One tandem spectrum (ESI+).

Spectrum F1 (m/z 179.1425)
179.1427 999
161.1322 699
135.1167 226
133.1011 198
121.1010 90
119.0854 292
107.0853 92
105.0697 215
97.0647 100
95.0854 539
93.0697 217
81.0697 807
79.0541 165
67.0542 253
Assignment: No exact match. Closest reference: 12-Hydroxy lauric acid, O=C(O)CCCCCCCCCCCO ([M+H-2H2O]+ 181.1587), shifted by -2.0157 (-H2). Ion formula C12H19O+. The formula is firmer than the structure. RT 6.0 min.
Fragment ions: 67.0542 = C5H7+ loss of C7H12O; 79.0541 = C6H7+ loss of C6H12O; 81.0697 = C6H9+ loss of C6H10O; 93.0697 = C7H9+ loss of C5H10O; 95.0854 = C7H11+ loss of C5H8O; 97.0647 = C6H9O+ loss of C6H10; 105.0697 = C8H9+ loss of C4H10O; 107.0853 = C8H11+ loss of C4H8O; 119.0854 = C9H11+ loss of C3H8O; 121.1010 = C9H13+ loss of C3H6O; 133.1011 = C10H13+ loss of C2H6O; 135.1167 = C10H15+ loss of C2H4O; 161.1322 = C12H17+ loss of H2O; 179.1427 = C12H19O+ precursor

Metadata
Organism: Mus musculus
Acquired on: Q Exactive
Material: feces
Genotype: heterozygous Baat knockout
Extract: 70% methanol
Dataset: BAAT knockout mouse metabolome
MassIVE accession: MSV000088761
